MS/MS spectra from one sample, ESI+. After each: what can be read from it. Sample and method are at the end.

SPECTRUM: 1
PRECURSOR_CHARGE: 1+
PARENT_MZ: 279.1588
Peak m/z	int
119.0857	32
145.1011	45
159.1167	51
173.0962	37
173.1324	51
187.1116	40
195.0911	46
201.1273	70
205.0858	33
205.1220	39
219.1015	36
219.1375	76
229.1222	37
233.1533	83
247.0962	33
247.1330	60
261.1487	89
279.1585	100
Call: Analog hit: parthenolide | C=C1C(=O)OC2C1CCC(C)=CCCC1(C)OC21 | [M+H]+ | delta +30.0106 | +CH2O. (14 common, 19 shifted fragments) That gives C16H22O4 ([M+H]+). The link is tentative. RT = 7.8 min.
Peaks:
  279.1585 C16H23O4+ (precursor)
  261.1487 C16H21O3+
  233.1533 C15H21O2+
  219.1375 C14H19O2+
  219.1015 C13H15O3+
  205.1220 C13H17O2+
  205.0858 C12H13O3+
  201.1273 C14H17O+
  187.1116 C13H15O+
  173.0962 C12H13O+
  159.1167 C12H15+
  145.1011 C11H13+
  119.0857 C9H11+

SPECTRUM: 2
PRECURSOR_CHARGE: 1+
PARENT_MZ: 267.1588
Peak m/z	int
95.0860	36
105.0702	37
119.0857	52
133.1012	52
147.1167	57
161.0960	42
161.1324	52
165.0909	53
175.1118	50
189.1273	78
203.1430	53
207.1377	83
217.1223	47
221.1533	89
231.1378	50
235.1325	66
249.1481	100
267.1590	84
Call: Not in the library, but it fragments like parthenolide (C=C1C(=O)OC2C1CCC(C)=CCCC1(C)OC21) offset by +18.0106 = +H2O. 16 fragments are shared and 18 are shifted. Ion formula C15H23O4+. The link is tentative. RT = 7.8 min.
Peaks:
  267.1590 C15H23O4+ (precursor)
  249.1481 C15H21O3+
  231.1378 C15H19O2+
  221.1533 C14H21O2+
  207.1377 C13H19O2+
  203.1430 C14H19O+
  189.1273 C13H17O+
  175.1118 C12H15O+
  165.0909 C10H13O2+
  161.1324 C12H17+
  161.0960 C11H13O+
  147.1167 C11H15+
  119.0857 C9H11+
  105.0702 C8H9+
  95.0860 C7H11+

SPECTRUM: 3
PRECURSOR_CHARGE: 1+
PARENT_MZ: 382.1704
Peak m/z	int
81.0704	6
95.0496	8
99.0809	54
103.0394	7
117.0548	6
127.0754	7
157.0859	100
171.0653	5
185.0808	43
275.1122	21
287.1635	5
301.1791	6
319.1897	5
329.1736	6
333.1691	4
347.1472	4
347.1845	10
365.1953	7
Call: Ion C15H28NO10+, likely [M+NH4]+ of C15H24O10; structure open. Likely class: Carboxylic acids and derivatives. Confidence 0.98. RT = 7.8 min.
Peaks:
  275.1122 C12H19O7+
  185.0808 C9H13O4+
  171.0653 C8H11O4+
  157.0859 C8H13O3+
  127.0754 C7H11O2+
  117.0548 C5H9O3+
  103.0394 C4H7O3+
  99.0809 C6H11O+
  95.0496 C6H7O+
  81.0704 C6H9+

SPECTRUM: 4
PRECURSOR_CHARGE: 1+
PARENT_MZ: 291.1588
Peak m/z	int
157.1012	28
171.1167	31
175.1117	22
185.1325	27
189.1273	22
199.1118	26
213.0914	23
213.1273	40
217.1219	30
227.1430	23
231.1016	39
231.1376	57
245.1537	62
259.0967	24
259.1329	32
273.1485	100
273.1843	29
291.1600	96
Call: Composition C17H23O4+; not identified further. Confidence 0.99. RT = 7.9 min.
Peaks:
  291.1600 C17H23O4+ (precursor)
  273.1485 C17H21O3+
  259.1329 C16H19O3+
  245.1537 C16H21O2+
  231.1376 C15H19O2+
  231.1016 C14H15O3+
  227.1430 C16H19O+
  217.1219 C14H17O2+
  213.1273 C15H17O+
  213.0914 C14H13O2+
  199.1118 C14H15O+
  189.1273 C13H17O+
  185.1325 C14H17+
  175.1117 C12H15O+
  171.1167 C13H15+
  157.1012 C12H13+

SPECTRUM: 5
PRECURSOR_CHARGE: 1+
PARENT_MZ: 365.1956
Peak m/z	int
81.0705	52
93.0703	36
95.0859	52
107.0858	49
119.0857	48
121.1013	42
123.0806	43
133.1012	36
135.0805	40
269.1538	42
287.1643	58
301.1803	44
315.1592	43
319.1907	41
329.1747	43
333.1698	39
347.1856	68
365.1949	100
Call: Composition C20H29O6+; not identified further. Confidence 1.00. RT = 7.9 min.
Peaks:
  365.1949 C20H29O6+ (precursor)
  347.1856 C20H27O5+
  333.1698 C19H25O5+
  329.1747 C20H25O4+
  319.1907 C19H27O4+
  315.1592 C19H23O4+
  301.1803 C19H25O3+
  287.1643 C18H23O3+
  269.1538 C18H21O2+
  123.0806 C8H11O+
  119.0857 C9H11+
  107.0858 C8H11+
  95.0859 C7H11+
  93.0703 C7H9+
  81.0705 C6H9+

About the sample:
Source given for the study: environmental samples
Mass spectrometer: Q Exactive
Preparation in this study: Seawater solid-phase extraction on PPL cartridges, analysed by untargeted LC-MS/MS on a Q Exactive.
Material: coastal sea water DOM
Extract: PPL solid-phase extraction
Project: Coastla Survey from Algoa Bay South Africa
